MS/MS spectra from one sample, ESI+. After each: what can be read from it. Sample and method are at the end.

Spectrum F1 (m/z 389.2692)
main peaks [above 25% of base peak]: [371.2588 [C24H35O3+ (H2O lost)] 389.2698 [C24H37O4+ precursor] 95.0856 [C7H11+] 175.1118 [C12H15O+] 147.1170 [C11H15+] 81.0701 [C6H9+] 353.2479 [C24H33O2+ (2 H2O lost)] 135.1169 [C10H15+] 177.1275 [C12H17O+]]
other peaks [below 25%]: [107.0856 [C8H11+]]
Annotation: Composition C24H37O4+; not identified further. It comes off at 255 s.

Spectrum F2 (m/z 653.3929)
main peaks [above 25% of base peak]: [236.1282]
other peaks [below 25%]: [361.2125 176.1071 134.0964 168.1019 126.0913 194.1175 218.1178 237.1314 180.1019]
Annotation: No annotation. It comes off at 254 s.

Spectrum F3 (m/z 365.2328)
main peaks [above 25% of base peak]: [99.0805 [C6H11O+] 81.0701 [C6H9+] 223.0966 [C12H15O4+] 347.2215 [C21H31O4+ (H2O lost)] 69.0702 [C5H9+] 291.1587 [C17H23O4+ (C4H10O lost)]]
other peaks [below 25%]: [365.2325 [C21H33O5+ precursor] 95.0856 [C7H11+] 107.0855 [C8H11+] 121.1013]
Annotation: Ion C21H33O5+, likely [M+H]+ of C21H32O5; structure open. It comes off at 251 s.
Possible structures for C21H32O5 [M+H]+ (probability): CC(C)=CCC(O)C1(O)C(O)=C(C(=O)CC(C)C)C(=O)C1CC=C(C)C: 24% | CCC(C)C(=O)C1=C(O)C(O)(C(O)CC=C(C)C)C(CC=C(C)C)C1=O: 12% | CC(C)=CCC1=C(O)C(O)(CCC(C)C)C(=O)C(C(=O)CC(C)C)=C1O: 4% | not listed: 60%

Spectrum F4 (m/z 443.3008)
main peaks [above 25% of base peak]: [81.0701 [C6H9+] 95.0855 [C7H11+] 202.0837 99.0805 [C6H11O+] 83.0857 [C6H11+] 133.1012 [C10H13+] 69.0702 [C5H9+] 407.2794 [C24H39O5+ (2 H2O lost)] 85.0649 [C5H9O+] 109.1012 [C8H13+]]
Annotation: Best ion formula, uncertain: C24H43O7+. It comes off at 254 s.

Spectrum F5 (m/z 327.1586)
main peaks [above 25% of base peak]: [299.1637 [C19H23O3+ (CO lost)] 281.1534 [C19H21O2+ (CH2O2 lost)] 327.1589 [C20H23O4+ precursor] 223.1120 [C16H15O+]]
other peaks [below 25%]: [59.0496 [C3H7O+] 283.1689 [C19H23O2+ (CO2 lost)] 298.1305 300.1671 263.1429 [C19H19O+ (CH2O2 + H2O lost)] 225.1274 [C16H17O+]]
Annotation: Composition C20H23O4+; not identified further. It comes off at 251 s.

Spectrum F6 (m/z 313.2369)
main peaks [above 25% of base peak]: [295.2263 [C18H31O3+ (H2O lost)] 277.2159 [C18H29O2+ (2 H2O lost)] 141.1273 [C9H17O+] 71.0858 [C5H11+] 99.0805 [C6H11O+] 158.1176 81.0701 [C6H9+] 67.0546 [C5H7+] 95.0856 [C7H11+] 169.1223 [C10H17O2+]]
Annotation: Composition C18H33O4+; not identified further. It comes off at 251 s.

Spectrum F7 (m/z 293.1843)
main peaks [above 25% of base peak]: [168.1020 [C9H14NO2+] 108.0808 [C7H10N+]]
other peaks [below 25%]: [150.0915 [C9H12NO+] 126.0914 [C7H12NO+] 293.1843 [C16H25N2O3+ precursor] 275.1741 [C16H23N2O2+ (H2O lost)] 83.0857 169.1056]
Annotation: Composition C16H25N2O3+; not identified further. It comes off at 255 s.

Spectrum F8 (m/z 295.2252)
main peaks [above 25% of base peak]: [277.2158 [C18H29O2+ (H2O lost)] 67.0546 [C5H7+] 81.0701 [C6H9+] 95.0856 [C7H11+] 93.0699 [C7H9+] 109.1012 [C8H13+] 107.0856 [C8H11+] 119.0855 [C9H11+] 121.1011 83.0857 [C6H11+]]
Annotation: Composition C18H31O3+; not identified further. It comes off at 258 s.

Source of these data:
Organism: Homo sapiens
MS platform: Q Exactive
Preparation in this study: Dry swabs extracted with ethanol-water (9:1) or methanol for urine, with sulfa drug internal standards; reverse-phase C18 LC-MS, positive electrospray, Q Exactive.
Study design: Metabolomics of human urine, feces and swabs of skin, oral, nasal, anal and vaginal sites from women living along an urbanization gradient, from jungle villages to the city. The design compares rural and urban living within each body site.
Sample: clinical group: healthy; extract: ethanol-water (9:1); material: feces; method: C18 positive ESI, Q Exactive
Study: Amerindians UrbanizationGradient
Tags: feces, urine, skin, urban
